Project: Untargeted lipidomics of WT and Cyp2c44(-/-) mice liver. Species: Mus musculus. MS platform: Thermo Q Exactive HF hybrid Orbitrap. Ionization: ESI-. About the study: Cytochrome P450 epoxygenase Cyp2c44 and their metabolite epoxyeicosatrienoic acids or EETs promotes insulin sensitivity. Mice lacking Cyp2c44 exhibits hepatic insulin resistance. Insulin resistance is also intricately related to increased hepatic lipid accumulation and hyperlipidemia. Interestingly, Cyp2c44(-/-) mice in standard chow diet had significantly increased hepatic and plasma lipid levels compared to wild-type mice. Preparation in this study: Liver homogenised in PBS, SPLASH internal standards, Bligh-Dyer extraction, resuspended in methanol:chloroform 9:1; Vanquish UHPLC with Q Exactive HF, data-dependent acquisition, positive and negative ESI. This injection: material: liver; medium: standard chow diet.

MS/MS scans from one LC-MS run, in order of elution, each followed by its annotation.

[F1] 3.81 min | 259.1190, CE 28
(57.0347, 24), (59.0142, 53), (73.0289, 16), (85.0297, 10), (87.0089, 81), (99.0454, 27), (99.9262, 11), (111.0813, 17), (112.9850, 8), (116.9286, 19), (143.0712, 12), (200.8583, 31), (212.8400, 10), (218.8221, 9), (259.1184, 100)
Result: Ion formula C12H19O6-; adduct and structure open.
Peak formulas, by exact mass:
57.0347 C3H5O-
59.0142 C2H3O2-
73.0289 C3H5O2-
85.0297 C4H5O2-
87.0089 C3H3O3-
99.0454 C5H7O2-
111.0813 C7H11O-
143.0712 C7H11O3-
259.1184 C12H19O6- precursor

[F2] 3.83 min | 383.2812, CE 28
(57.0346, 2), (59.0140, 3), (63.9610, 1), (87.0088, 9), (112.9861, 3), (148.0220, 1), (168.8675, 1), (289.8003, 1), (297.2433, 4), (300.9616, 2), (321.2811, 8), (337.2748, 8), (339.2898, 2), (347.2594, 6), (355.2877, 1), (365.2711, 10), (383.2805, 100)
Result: Ion formula C22H39O5-; adduct and structure open. Class: Fatty Acyls.
Peak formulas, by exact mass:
57.0346 C3H5O-
59.0140 C2H3O2-
87.0088 C3H3O3-
297.2433 C18H33O3- loss of C4H6O2
321.2811 C21H37O2- loss of CH2O3
337.2748 C21H37O3- loss of CH2O2
339.2898 C21H39O3- loss of CO2
347.2594 C22H35O3- loss of 2 H2O
365.2711 C22H37O4- loss of H2O
383.2805 C22H39O5- precursor

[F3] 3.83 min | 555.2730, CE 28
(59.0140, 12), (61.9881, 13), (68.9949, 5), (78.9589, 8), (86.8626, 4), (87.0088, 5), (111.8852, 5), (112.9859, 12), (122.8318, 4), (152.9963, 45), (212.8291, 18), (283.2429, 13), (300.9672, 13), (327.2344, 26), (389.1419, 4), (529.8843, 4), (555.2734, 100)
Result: Ion formula C28H44O9P-; adduct and structure open. Class: Glycerophospholipids.
Peak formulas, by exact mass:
59.0140 C2H3O2-
78.9589 O3P-
87.0088 C3H3O3-
152.9963 C3H6O5P-
283.2429 C21H31-
327.2344 C22H31O2-
555.2734 C28H44O9P- precursor

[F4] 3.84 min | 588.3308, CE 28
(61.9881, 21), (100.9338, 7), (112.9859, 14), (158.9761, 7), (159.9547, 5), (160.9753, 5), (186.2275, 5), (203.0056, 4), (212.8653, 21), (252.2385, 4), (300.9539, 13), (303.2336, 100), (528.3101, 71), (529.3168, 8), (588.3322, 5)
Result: Level 3: LPC 20:4 | C28H50NO7P | [M+HCOO]-.
Peak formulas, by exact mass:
303.2336 C20H31O2-
528.3101 C27H47NO7P- loss of C2H4O2
588.3322 C29H51NO9P- precursor

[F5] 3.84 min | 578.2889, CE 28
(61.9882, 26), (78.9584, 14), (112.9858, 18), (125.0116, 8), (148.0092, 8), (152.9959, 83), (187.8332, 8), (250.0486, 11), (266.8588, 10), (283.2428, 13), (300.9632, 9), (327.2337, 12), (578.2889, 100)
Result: Unknown.

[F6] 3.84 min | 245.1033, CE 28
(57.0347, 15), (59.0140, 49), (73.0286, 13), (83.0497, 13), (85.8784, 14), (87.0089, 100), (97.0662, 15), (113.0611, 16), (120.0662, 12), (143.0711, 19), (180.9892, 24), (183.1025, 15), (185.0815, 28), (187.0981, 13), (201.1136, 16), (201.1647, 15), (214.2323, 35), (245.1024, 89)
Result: Ion formula C11H17O6-; adduct and structure open.
Peak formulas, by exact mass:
57.0347 C3H5O-
59.0140 C2H3O2-
83.0497 C5H7O-
87.0089 C3H3O3-
97.0662 C6H9O-
113.0611 C6H9O2-
143.0711 C7H11O3-
183.1025 C10H15O3- loss of CH2O3
185.0815 C9H13O4- loss of C2H4O2
187.0981 C9H15O4- loss of C2H2O2
201.1136 C10H17O4- loss of CO2
245.1024 C11H17O6- precursor

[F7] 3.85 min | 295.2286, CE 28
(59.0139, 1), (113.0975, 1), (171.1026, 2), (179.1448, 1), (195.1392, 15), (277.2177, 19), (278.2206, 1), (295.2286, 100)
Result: Ion formula C18H31O3-; adduct and structure open. Class: Fatty Acyls.
Peak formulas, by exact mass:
113.0975 C7H13O-
171.1026 C9H15O3-
195.1392 C12H19O2-
277.2177 C18H29O2- loss of H2O
295.2286 C18H31O3- precursor

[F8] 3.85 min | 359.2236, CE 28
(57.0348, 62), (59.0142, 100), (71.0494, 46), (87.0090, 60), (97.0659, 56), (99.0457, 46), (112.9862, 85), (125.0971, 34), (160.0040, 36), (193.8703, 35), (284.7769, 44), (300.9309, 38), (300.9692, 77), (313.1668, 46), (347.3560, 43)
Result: Ion formula C22H31O4-; adduct and structure open.
Peak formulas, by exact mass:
57.0348 C3H5O-
59.0142 C2H3O2-
71.0494 C4H7O-
87.0090 C3H3O3-
97.0659 C6H9O-
99.0457 C5H7O2-
125.0971 C8H13O-

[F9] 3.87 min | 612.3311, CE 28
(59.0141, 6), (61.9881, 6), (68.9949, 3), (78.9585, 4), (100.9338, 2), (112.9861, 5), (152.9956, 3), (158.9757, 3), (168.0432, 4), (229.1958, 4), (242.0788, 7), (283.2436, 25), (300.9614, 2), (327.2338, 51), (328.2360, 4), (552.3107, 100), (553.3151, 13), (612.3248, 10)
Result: Lipid: LPC 22:6 (C30H50NO7P, [M+HCOO]-).
Peak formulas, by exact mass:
59.0141 C2H3O2-
78.9585 O3P-
229.1958 C17H25-
283.2436 C21H31-
327.2338 C22H31O2-
552.3107 C29H47NO7P- loss of C2H4O2
612.3248 C31H51NO9P- precursor

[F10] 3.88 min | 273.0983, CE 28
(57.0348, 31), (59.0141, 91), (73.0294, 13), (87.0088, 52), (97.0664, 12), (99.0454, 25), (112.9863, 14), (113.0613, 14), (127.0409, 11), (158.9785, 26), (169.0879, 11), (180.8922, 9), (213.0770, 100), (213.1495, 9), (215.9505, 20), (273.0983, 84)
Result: Ion formula C12H17O7-; adduct and structure open.
Peak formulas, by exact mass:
57.0348 C3H5O-
59.0141 C2H3O2-
73.0294 C3H5O2-
87.0088 C3H3O3-
97.0664 C6H9O-
99.0454 C5H7O2-
113.0613 C6H9O2-
127.0409 C6H7O3-
169.0879 C9H13O3-
213.0770 C10H13O5- loss of C2H4O2
273.0983 C12H17O7- precursor

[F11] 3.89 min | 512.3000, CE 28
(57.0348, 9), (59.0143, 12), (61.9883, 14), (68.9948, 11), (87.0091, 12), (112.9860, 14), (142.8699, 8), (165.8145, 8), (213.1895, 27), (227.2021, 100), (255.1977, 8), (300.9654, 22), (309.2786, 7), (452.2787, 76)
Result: LPC 14:0, C22H46NO7P, [M+HCOO]-; lysophosphatidylcholine by its class-specific fragments.
Peak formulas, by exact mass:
57.0348 C3H5O-
59.0143 C2H3O2-
87.0091 C3H3O3-
227.2021 C14H27O2-
255.1977 C15H27O3-
452.2787 C21H43NO7P- loss of C2H4O2

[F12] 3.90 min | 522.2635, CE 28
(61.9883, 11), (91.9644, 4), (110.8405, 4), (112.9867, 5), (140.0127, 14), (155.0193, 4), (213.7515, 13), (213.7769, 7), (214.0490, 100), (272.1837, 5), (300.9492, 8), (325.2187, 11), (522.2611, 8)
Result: Unassigned.

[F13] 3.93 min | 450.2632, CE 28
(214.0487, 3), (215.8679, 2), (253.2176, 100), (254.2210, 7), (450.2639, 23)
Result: Lipid: LPE 16:1 (C21H42NO7P, [M-H]-).
Peak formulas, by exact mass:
253.2176 C16H29O2-
450.2639 C21H41NO7P- precursor

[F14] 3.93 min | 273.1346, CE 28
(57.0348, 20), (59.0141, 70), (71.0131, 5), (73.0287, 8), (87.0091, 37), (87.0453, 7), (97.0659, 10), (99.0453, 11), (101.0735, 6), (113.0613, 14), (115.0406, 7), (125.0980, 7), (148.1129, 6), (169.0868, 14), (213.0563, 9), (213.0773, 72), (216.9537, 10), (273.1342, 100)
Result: Ion formula C13H21O6-; adduct and structure open.
Peak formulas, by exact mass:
57.0348 C3H5O-
59.0141 C2H3O2-
71.0131 C3H3O2-
73.0287 C3H5O2-
87.0091 C3H3O3-
87.0453 C4H7O2-
97.0659 C6H9O-
99.0453 C5H7O2-
113.0613 C6H9O2-
115.0406 C5H7O3-
125.0980 C8H13O-
169.0868 C9H13O3-
213.0773 C10H13O5- loss of C3H8O
273.1342 C13H21O6- precursor

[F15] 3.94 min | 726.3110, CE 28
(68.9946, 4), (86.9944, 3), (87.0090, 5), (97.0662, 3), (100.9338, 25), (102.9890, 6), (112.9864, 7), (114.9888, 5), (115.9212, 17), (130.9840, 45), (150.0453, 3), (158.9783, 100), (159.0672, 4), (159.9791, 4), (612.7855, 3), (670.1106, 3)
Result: No confident match or formula.

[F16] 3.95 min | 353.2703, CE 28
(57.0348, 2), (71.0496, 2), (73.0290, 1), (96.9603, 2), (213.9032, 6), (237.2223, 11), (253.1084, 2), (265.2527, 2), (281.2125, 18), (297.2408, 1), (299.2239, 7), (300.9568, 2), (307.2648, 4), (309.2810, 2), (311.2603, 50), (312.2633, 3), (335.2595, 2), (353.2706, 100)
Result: Ion formula C21H37O4-; adduct and structure open.
Peak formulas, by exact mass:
57.0348 C3H5O-
237.2223 C16H29O-
281.2125 C17H29O3- loss of C4H8O
299.2239 C17H31O4- loss of C4H6
307.2648 C20H35O2- loss of CH2O2
309.2810 C20H37O2- loss of CO2
311.2603 C19H35O3- loss of C2H2O
335.2595 C21H35O3- loss of H2O
353.2706 C21H37O4- precursor

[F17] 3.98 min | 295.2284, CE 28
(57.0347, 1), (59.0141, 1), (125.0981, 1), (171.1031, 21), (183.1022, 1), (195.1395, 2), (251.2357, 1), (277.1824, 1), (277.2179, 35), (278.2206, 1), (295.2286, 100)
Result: FA 18:2;O, C18H32O3, [M-H]- (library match). Compound class: fatty acid.
Peak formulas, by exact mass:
59.0141 C2H3O2-
125.0981 C8H13O-
171.1031 C9H15O3-
277.2179 C18H29O2- loss of H2O
295.2286 C18H31O3- precursor

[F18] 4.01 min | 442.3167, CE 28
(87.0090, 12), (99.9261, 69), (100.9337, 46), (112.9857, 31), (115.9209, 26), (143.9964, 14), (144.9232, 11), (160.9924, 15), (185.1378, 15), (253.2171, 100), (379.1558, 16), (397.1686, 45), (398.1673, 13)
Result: Not annotated.

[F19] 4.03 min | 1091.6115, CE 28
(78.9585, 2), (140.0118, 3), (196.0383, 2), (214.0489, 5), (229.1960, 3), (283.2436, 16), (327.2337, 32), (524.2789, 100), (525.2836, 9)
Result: Unassigned.

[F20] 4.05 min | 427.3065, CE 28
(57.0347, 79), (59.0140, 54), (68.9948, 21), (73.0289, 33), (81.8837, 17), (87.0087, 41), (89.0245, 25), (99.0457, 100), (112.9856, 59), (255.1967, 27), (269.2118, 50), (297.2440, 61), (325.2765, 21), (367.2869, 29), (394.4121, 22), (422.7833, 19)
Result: Ion formula probably C24H43O6-.
Peak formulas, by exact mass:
57.0347 C3H5O-
59.0140 C2H3O2-
73.0289 C3H5O2-
87.0087 C3H3O3-
89.0245 C3H5O3-
99.0457 C5H7O2-
255.1967 C15H27O3-
269.2118 C16H29O3-
297.2440 C18H33O3-
325.2765 C20H37O3-
367.2869 C22H39O4- loss of C2H4O2

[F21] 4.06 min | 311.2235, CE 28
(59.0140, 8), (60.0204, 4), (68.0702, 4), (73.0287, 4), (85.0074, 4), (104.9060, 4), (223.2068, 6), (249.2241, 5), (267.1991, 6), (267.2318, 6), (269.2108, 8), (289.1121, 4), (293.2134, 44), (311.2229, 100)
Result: Ion C18H31O4-, likely [M-H]- of C18H32O4; structure open. Class: Fatty Acyls.
Peak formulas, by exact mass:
59.0140 C2H3O2-
73.0287 C3H5O2-
223.2068 C15H27O- loss of C3H4O3
293.2134 C18H29O3- loss of H2O
311.2229 C18H31O4- precursor

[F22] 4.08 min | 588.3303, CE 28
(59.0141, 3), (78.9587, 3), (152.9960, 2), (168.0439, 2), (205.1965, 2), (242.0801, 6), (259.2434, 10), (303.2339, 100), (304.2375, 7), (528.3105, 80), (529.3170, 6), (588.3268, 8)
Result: lysophosphatidylcholine; LPC 20:4; C28H50NO7P; [M+HCOO]-.
Peak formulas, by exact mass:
242.0801 C7H17NO6P-
259.2434 C19H31-
303.2339 C20H31O2-
528.3105 C27H47NO7P- loss of C2H4O2
588.3268 C29H51NO9P- precursor

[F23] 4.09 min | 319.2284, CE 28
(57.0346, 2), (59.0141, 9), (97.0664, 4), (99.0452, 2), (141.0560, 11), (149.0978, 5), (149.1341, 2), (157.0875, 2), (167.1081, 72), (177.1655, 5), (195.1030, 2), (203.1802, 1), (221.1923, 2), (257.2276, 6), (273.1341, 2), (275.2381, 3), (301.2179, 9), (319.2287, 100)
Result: Ion formula C20H31O3-; adduct and structure open. Class: Fatty Acyls.
Peak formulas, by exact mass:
59.0141 C2H3O2-
97.0664 C6H9O-
141.0560 C7H9O3-
149.0978 C10H13O-
167.1081 C10H15O2-
177.1655 C13H21-
257.2276 C19H29- loss of CH2O3
301.2179 C20H29O2- loss of H2O
319.2287 C20H31O3- precursor

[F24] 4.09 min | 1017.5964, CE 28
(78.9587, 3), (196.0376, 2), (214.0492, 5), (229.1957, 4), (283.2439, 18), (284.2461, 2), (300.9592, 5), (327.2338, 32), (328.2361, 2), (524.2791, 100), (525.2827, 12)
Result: No annotation.

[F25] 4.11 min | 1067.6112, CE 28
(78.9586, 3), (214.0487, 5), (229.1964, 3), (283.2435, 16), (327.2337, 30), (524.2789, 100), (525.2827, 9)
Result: Unassigned.

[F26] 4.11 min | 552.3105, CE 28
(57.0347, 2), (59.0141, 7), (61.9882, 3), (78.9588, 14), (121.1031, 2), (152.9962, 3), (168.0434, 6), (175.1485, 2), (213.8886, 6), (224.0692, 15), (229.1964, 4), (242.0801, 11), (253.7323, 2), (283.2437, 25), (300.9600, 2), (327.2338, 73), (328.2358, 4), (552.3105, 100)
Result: Ion formula C29H47NO7P-; adduct and structure open. Class: Glycerophospholipids.
Peak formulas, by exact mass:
59.0141 C2H3O2-
78.9588 O3P-
152.9962 C3H6O5P-
168.0434 C4H11NO4P-
224.0692 C7H15NO5P-
229.1964 C17H25-
242.0801 C7H17NO6P-
283.2437 C21H31-
327.2338 C22H31O2-
552.3105 C29H47NO7P- precursor

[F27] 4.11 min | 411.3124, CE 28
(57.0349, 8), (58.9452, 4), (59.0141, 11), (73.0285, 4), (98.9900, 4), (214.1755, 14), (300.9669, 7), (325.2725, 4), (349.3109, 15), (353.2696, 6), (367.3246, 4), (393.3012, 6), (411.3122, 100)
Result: Ion formula C24H43O5-; adduct and structure open.
Peak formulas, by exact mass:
57.0349 C3H5O-
59.0141 C2H3O2-
349.3109 C23H41O2- loss of CH2O3
353.2696 C21H37O4- loss of C3H6O
393.3012 C24H41O4- loss of H2O
411.3122 C24H43O5- precursor

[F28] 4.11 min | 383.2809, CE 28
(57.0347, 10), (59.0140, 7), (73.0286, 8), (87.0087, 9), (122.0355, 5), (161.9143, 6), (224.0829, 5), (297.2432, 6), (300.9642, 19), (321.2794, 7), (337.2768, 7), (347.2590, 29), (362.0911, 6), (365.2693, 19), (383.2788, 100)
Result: Ion formula C22H39O5-; adduct and structure open.
Peak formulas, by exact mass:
57.0347 C3H5O-
59.0140 C2H3O2-
73.0286 C3H5O2-
87.0087 C3H3O3-
297.2432 C18H33O3- loss of C4H6O2
321.2794 C21H37O2- loss of CH2O3
347.2590 C22H35O3- loss of 2 H2O
365.2693 C22H37O4- loss of H2O
383.2788 C22H39O5- precursor

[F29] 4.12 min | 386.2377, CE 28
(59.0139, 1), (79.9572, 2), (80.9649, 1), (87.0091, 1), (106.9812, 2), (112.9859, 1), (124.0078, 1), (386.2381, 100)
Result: Ion formula C20H36NO4S-; adduct and structure open. Class: Fatty Acyls.
Peak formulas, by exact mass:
59.0139 C2H3O2-
80.9649 HO3S-
87.0091 C3H3O3-
106.9812 C2H3O3S-
124.0078 C2H6NO3S-
386.2381 C20H36NO4S- precursor
